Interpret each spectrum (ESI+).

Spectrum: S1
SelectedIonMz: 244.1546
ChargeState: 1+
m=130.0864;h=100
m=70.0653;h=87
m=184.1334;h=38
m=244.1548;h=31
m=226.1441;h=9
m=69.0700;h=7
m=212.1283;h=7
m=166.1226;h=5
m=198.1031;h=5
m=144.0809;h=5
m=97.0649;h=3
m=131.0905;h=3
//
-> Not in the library, but it fragments like 3-hydroxypentanoyl proline (CCC(O)CC(=O)N1CCCC1C(=O)O) offset by +28.0313 = +C2H4. Formula C12H21NO4, [M+H]+. Treat the relationship as a lead only. Eluted at 3.8 min.
Peak assignments: 244.1548 C12H22NO4+ (precursor); 226.1441 C12H20NO3+ (H2O lost); 212.1283 C11H18NO3+ (CH4O lost); 184.1334 C10H18NO2+ (C2H4O2 lost); 166.1226 C10H16NO+ (C2H6O3 lost); 130.0864 C6H12NO2+; 97.0649 C6H9O+; 70.0653 C4H8N+

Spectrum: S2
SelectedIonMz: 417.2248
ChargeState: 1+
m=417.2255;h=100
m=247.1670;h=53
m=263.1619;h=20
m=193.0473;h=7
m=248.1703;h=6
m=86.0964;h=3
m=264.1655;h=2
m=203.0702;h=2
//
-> Ion C22H34NaO6+, likely [M+Na]+ of C22H34O6; structure open. Estimated probability 0.95. Eluted at 3.8 min.
Possible structures for C22H34O6 [M+Na]+ (probability): Guignardone W, COC1CC(O)C2=C(CC3C(C(C)=CCC(O)C(C)(C)O)CCC3(C)O2)C1=O 0.44; not listed 0.56
Peak assignments: 417.2255 C22H34NaO6+ (precursor); 263.1619 C14H24NaO3+; 247.1670 C14H24NaO2+; 193.0473 C8H10NaO4+

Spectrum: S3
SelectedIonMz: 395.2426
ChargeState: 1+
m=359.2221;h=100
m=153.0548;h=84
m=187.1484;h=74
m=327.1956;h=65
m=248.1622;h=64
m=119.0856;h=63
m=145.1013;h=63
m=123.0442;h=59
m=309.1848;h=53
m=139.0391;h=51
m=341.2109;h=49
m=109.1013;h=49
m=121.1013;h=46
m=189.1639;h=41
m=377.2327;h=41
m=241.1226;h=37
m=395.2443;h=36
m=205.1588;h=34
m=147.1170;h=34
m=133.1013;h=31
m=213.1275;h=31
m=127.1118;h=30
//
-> Composition C22H35O6+; not identified further. Estimated probability 0.99. Eluted at 3.8 min.
Peak assignments: 395.2443 C22H35O6+ (precursor); 377.2327 C22H33O5+ (H2O lost); 359.2221 C22H31O4+ (2 H2O lost); 341.2109 C22H29O3+ (3 H2O lost); 327.1956 C21H27O3+ (CH8O3 lost); 309.1848 C21H25O2+ (CH10O4 lost); 213.1275 C15H17O+; 205.1588 C14H21O+; 189.1639 C14H21+; 187.1484 C14H19+; 153.0548 C8H9O3+; 147.1170 C11H15+; 145.1013 C11H13+; 139.0391 C7H7O3+; 133.1013 C10H13+; 127.1118 C8H15O+; 123.0442 C7H7O2+; 121.1013 C9H13+; 119.0856 C9H11+; 109.1013 C8H13+

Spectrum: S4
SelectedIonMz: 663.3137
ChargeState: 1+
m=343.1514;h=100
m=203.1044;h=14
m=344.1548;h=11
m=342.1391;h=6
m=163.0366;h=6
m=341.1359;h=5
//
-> Composition C36H48NaO10+; not identified further. Estimated probability 0.92. Eluted at 3.9 min.
Peak assignments: 343.1514 C18H24NaO5+; 341.1359 C18H22NaO5+; 203.1044 C11H16NaO2+; 163.0366 C7H8NaO3+

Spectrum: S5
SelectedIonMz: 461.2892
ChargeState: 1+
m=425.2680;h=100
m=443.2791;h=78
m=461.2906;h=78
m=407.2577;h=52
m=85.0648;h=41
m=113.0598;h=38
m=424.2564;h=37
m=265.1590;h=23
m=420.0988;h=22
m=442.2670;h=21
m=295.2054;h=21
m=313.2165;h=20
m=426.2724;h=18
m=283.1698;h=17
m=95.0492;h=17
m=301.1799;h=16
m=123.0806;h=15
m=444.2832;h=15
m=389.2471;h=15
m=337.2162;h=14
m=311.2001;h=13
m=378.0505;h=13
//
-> Composition C27H41O6+; not identified further. Estimated probability 1.00. Eluted at 3.9 min.
Peak assignments: 461.2906 C27H41O6+ (precursor); 443.2791 C27H39O5+ (H2O lost); 425.2680 C27H37O4+ (2 H2O lost); 407.2577 C27H35O3+ (3 H2O lost); 389.2471 C27H33O2+ (H8O4 lost); 313.2165 C21H29O2+; 311.2001 C21H27O2+; 301.1799 C19H25O3+; 295.2054 C21H27O+; 283.1698 C19H23O2+; 123.0806 C8H11O+; 113.0598 C6H9O2+; 95.0492 C6H7O+; 85.0648 C5H9O+

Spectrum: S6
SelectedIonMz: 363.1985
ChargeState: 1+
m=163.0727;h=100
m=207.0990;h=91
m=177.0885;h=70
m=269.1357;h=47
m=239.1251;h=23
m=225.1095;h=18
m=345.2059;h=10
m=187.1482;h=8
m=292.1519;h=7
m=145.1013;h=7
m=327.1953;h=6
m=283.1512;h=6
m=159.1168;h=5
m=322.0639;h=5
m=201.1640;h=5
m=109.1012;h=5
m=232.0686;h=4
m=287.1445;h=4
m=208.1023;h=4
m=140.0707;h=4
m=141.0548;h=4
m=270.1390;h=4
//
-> Ion C13H27N6O6+, likely [M+H]+ of C13H26N6O6; structure open. Likely class: Organonitrogen compounds. Estimated probability 0.91. Eluted at 3.8 min.
Possible structures for C13H26N6O6 [M+H]+ (probability): COCN(CO)c1nc(N(CO)COC)nc(N(COC)COC)n1 0.46; COCN(COC)c1nc(N(CO)CO)nc(N(COC)COC)n1 0.23; not listed 0.31
Peak assignments: 283.1512 C11H19N6O3+ (C2H8O3 lost); 269.1357 C10H17N6O3+ (C3H10O3 lost); 232.0686 C6H10N5O5+; 177.0885 C7H9N6+; 163.0727 C6H7N6+; 109.1012 C8H13+

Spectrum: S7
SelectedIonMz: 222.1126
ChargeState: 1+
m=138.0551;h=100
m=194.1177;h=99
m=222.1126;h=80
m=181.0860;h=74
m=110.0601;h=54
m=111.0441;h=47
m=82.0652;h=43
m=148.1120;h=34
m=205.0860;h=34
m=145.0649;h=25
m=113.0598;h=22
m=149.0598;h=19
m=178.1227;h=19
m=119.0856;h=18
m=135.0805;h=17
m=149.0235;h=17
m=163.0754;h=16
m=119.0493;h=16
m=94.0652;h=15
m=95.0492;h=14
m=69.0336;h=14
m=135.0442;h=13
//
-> Composition C12H16NO3+; not identified further. Estimated probability 0.99. Eluted at 3.8 min.
Peak assignments: 222.1126 C12H16NO3+ (precursor); 205.0860 C12H13O3+ (NH3 lost); 194.1177 C11H16NO2+ (CO lost); 181.0860 C10H13O3+ (C2H3N lost); 178.1227 C11H16NO+ (CO2 lost); 163.0754 C10H11O2+ (C2H5NO lost); 149.0598 C9H9O2+ (C3H7NO lost); 149.0235 C8H5O3+ (C4H11N lost); 148.1120 C10H14N+ (C2H2O3 lost); 145.0649 C10H9O+ (C2H7NO2 lost); 138.0551 C7H8NO2+ (C5H8O lost); 135.0805 C9H11O+ (C3H5NO2 lost); 135.0442 C8H7O2+ (C4H9NO lost); 119.0856 C9H11+; 119.0493 C8H7O+; 113.0598 C6H9O2+; 111.0441 C6H7O2+; 110.0601 C6H8NO+; 95.0492 C6H7O+; 94.0652 C6H8N+; 82.0652 C5H8N+; 69.0336 C4H5O+

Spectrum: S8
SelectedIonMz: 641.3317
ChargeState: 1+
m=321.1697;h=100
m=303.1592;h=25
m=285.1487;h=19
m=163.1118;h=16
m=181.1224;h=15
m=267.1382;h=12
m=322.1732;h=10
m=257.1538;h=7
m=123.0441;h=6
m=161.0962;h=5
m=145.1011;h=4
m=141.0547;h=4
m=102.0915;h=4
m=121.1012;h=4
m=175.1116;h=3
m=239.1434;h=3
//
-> Composition C36H49O10+; not identified further. Estimated probability 0.93. Eluted at 3.9 min.
Peak assignments: 321.1697 C18H25O5+; 303.1592 C18H23O4+; 285.1487 C18H21O3+; 267.1382 C18H19O2+; 257.1538 C17H21O2+; 181.1224 C11H17O2+; 163.1118 C11H15O+; 161.0962 C11H13O+; 145.1011 C11H13+; 123.0441 C7H7O2+

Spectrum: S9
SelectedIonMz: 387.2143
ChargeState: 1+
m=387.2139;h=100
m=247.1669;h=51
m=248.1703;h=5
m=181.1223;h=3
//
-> Ion C21H32NaO5+, likely [M+Na]+ of C21H32O5; structure open. Estimated probability 0.98. Eluted at 3.9 min.
Possible structures for C21H32O5 [M+Na]+ (probability): Talarolutin B, CC1CC(=O)C2=C(O1)OC1(C)CCC3C(C)(C)C(O)CC(O)C3(C)C1C2 0.22; Tricycloalternarene 6a, CC(CCC(O)C(C)(C)O)C1=CCC2(C)OC3=C(CC12)C(=O)CCC3O 0.11; Tricycloalternarene E, CC(CO)CCCC(C)C1=CCC2(C)OC3=C(CC12O)C(=O)C(O)CC3 0.11; Tricycloalternarene 6b, CC(CCC(O)C(C)(C)O)C1=CCC2(C)OC3=C(CC12)C(=O)C(O)CC3 0.08; not listed 0.48
Peak assignments: 387.2139 C21H32NaO5+ (precursor); 247.1669 C14H24NaO2+; 181.1223 C11H17O2+

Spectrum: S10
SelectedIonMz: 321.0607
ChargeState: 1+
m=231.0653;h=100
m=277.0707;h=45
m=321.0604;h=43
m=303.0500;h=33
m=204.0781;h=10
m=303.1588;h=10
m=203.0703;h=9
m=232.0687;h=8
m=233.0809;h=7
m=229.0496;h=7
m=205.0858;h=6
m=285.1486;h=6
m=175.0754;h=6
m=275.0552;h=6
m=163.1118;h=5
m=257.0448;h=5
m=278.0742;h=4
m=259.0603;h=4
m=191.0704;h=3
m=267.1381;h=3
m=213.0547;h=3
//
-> Composition C15H13O8+; not identified further. Estimated probability 1.00. Eluted at 3.8 min.
Peak assignments: 321.0604 C15H13O8+ (precursor); 303.0500 C15H11O7+ (H2O lost); 277.0707 C14H13O6+ (CO2 lost); 275.0552 C14H11O6+ (CH2O2 lost); 257.0448 C14H9O5+ (CH2O2 + H2O lost); 233.0809 C13H13O4+ (C2O4 lost); 231.0653 C13H11O4+ (C2H2O4 lost); 229.0496 C13H9O4+ (C2H4O4 lost); 205.0858 C12H13O3+; 204.0781 C12H12O3+•; 203.0703 C12H11O3+; 175.0754 C11H11O2+

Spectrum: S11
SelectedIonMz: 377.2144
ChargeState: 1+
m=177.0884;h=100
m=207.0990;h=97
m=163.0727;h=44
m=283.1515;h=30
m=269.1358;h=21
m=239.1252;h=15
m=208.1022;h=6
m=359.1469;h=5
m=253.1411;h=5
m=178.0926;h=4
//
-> C14H28N6O6, [M+H]+, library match (level 2). SMILES C(O)N(COC)c1nc(N(COC)COC)nc(N(COC)COC)n1. Eluted at 3.8 min.
Peak assignments: 283.1515 C11H19N6O3+ (C3H10O3 lost); 207.0990 C8H11N6O+; 177.0884 C7H9N6+; 163.0727 C6H7N6+

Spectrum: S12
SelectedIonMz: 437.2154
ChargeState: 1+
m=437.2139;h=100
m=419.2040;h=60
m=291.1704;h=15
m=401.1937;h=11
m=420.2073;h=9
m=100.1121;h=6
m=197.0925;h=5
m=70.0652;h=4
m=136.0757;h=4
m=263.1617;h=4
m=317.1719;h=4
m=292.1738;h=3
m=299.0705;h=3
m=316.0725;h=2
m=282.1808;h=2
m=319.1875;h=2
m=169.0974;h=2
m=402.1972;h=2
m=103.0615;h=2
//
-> Ion C21H34NaO8+, likely [M+Na]+ of C21H34O8; structure open. Estimated probability 0.97. Eluted at 3.8 min.
Peak assignments: 437.2139 C21H34NaO8+ (precursor); 419.2040 C21H32NaO7+ (H2O lost); 317.1719 C17H26NaO4+; 263.1617 C14H24NaO3+

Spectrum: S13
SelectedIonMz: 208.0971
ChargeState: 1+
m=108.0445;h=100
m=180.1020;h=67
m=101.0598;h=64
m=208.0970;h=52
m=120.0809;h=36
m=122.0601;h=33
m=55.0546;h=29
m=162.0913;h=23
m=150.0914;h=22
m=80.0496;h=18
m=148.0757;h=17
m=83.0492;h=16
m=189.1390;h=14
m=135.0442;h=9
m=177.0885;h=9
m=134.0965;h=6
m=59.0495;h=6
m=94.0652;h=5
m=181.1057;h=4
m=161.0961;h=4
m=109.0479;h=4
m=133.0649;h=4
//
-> Composition C11H14NO3+; not identified further. Estimated probability 0.99. Eluted at 3.9 min.
Possible structures (probability): 5-[2-formyl-5-(hydroxymethyl)pyrrol-1-yl]pentanoic acid, O=Cc1ccc(CO)n1CCCCC(=O)O as [M+H-H2O]+ (in silico) 0.06; CC(C)C1C(=O)OCc2ccc(C=O)n21 as [M+H]+ 0.06; CC(CC(=O)O)Cn1c(C=O)ccc1CO as [M+H-H2O]+ (in silico) 0.03; not listed 0.85
Peak assignments: 208.0970 C11H14NO3+ (precursor); 180.1020 C10H14NO2+ (CO lost); 162.0913 C10H12NO+ (CH2O2 lost); 150.0914 C9H12NO+ (C2H2O2 lost); 148.0757 C9H10NO+ (C2H4O2 lost); 135.0442 C8H7O2+ (C3H7NO lost); 134.0965 C9H12N+ (C2H2O3 lost); 122.0601 C7H8NO+ (C4H6O2 lost); 120.0809 C8H10N+ (C3H4O3 lost); 108.0445 C6H6NO+; 101.0598 C5H9O2+; 94.0652 C6H8N+; 83.0492 C5H7O+; 80.0496 C5H6N+; 59.0495 C3H7O+; 55.0546 C4H7+

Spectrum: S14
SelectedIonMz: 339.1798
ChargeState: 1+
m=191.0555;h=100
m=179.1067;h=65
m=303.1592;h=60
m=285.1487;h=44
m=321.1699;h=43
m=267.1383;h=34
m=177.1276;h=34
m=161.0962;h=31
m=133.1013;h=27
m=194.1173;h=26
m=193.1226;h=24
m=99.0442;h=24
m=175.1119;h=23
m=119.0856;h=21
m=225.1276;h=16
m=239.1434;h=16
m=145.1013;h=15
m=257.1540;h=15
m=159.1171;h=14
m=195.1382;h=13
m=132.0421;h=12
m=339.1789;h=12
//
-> Composition C18H27O6+; not identified further. Estimated probability 0.98. Eluted at 3.8 min.
Peak assignments: 339.1789 C18H27O6+ (precursor); 321.1699 C18H25O5+ (H2O lost); 303.1592 C18H23O4+ (2 H2O lost); 285.1487 C18H21O3+ (3 H2O lost); 267.1383 C18H19O2+ (H8O4 lost); 257.1540 C17H21O2+ (CH6O4 lost); 239.1434 C17H19O+; 225.1276 C16H17O+; 195.1382 C12H19O2+; 193.1226 C12H17O2+; 191.0555 C7H11O6+; 179.1067 C11H15O2+; 177.1276 C12H17O+; 175.1119 C12H15O+; 161.0962 C11H13O+; 159.1171 C12H15+; 145.1013 C11H13+; 133.1013 C10H13+; 119.0856 C9H11+; 99.0442 C5H7O2+

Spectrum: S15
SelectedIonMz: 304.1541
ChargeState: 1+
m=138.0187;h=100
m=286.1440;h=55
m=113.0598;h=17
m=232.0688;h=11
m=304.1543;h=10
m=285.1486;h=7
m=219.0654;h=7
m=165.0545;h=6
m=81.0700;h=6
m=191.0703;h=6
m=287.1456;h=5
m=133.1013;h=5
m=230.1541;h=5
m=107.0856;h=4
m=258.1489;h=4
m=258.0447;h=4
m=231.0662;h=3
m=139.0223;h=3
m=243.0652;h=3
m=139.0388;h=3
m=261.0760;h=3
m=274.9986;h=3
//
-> Ion C17H22NO4+, likely [M+H]+ of C17H21NO4; structure open. Estimated probability 0.99. Eluted at 3.8 min.
Possible structures for C17H21NO4 [M+H]+ (probability): Solanapyrone F, CC1C=CC2CC(O)CCC2C1c1cc(N)c(C=O)c(=O)o1 0.11; not listed 0.89
Peak assignments: 304.1543 C17H22NO4+ (precursor); 286.1440 C17H20NO3+ (H2O lost); 258.1489 C16H20NO2+ (CH2O2 lost); 230.1541 C15H20NO+ (C2H2O3 lost); 219.0654 C12H11O4+ (C5H11N lost); 191.0703 C11H11O3+; 165.0545 C9H9O3+; 138.0187 C6H4NO3+; 133.1013 C10H13+; 113.0598 C6H9O2+; 107.0856 C8H11+; 81.0700 C6H9+

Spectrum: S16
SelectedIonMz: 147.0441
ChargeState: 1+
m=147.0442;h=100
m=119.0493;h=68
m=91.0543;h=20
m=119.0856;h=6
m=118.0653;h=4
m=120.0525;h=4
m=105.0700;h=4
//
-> Composition C9H7O2+; not identified further. Estimated probability 1.00. Eluted at 3.8 min.
Peak assignments: 147.0442 C9H7O2+ (precursor); 119.0493 C8H7O+ (CO lost); 91.0543 C7H7+ (C2O2 lost)

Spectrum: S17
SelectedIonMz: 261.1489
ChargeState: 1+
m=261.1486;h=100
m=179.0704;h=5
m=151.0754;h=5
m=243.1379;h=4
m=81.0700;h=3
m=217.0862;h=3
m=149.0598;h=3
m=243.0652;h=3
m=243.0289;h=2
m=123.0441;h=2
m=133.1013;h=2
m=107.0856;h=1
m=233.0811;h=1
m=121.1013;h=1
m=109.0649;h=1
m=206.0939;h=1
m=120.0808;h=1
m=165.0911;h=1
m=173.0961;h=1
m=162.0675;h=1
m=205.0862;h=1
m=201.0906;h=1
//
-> Formula only (level 4): ion C16H21O3+; adduct uncertain. Eluted at 3.9 min.
Peak assignments: 261.1486 C16H21O3+ (precursor); 243.1379 C16H19O2+ (H2O lost); 217.0862 C13H13O3+ (C3H8 lost); 206.0939 C12H14O3+•; 205.0862 C12H13O3+ (C4H8 lost); 201.0906 C13H13O2+ (C3H8O lost); 179.0704 C10H11O3+ (C6H10 lost); 173.0961 C12H13O+ (C4H8O2 lost); 165.0911 C10H13O2+ (C6H8O lost); 162.0675 C10H10O2+•; 151.0754 C9H11O2+; 149.0598 C9H9O2+; 133.1013 C10H13+; 123.0441 C7H7O2+; 121.1013 C9H13+; 109.0649 C7H9O+; 107.0856 C8H11+; 81.0700 C6H9+

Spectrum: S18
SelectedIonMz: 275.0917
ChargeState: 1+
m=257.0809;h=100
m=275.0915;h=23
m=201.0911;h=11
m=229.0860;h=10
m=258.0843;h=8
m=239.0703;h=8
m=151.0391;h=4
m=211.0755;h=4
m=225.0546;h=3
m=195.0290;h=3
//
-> Composition C15H15O5+; not identified further. Likely class: Benzopyrans. Estimated probability 1.00. Eluted at 3.8 min.
Peak assignments: 275.0915 C15H15O5+ (precursor); 257.0809 C15H13O4+ (H2O lost); 239.0703 C15H11O3+ (2 H2O lost); 229.0860 C14H13O3+ (CH2O2 lost); 201.0911 C13H13O2+ (C2H2O3 lost); 151.0391 C8H7O3+

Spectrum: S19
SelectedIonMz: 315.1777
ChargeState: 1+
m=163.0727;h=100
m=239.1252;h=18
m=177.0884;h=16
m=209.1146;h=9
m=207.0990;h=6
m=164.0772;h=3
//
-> Composition C12H23N6O4+; not identified further. Another ion of the same compound would help confirm this. Estimated probability 0.94. Eluted at 3.8 min.
Peak assignments: 239.1252 C9H15N6O2+ (C3H8O2 lost); 209.1146 C8H13N6O+; 163.0727 C6H7N6+

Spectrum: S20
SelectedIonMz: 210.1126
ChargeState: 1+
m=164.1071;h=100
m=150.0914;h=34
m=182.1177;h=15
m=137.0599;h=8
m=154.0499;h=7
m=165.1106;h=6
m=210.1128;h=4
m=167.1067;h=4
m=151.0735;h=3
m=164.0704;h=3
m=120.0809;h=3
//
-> Composition C11H16NO3+; not identified further. Estimated probability 1.00. Eluted at 3.8 min.
Peak assignments: 210.1128 C11H16NO3+ (precursor); 182.1177 C10H16NO2+ (CO lost); 167.1067 C10H15O2+ (HNCO lost); 164.1071 C10H14NO+ (CH2O2 lost); 154.0499 C7H8NO3+ (C4H8 lost); 150.0914 C9H12NO+ (C2H4O2 lost); 137.0599 C8H9O2+ (C3H7NO lost)

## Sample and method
MS platform: Q Exactive
Run type: pooled QC
Method: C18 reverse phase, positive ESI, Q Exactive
Dataset: Chemical and Genetic Fungal Diversity
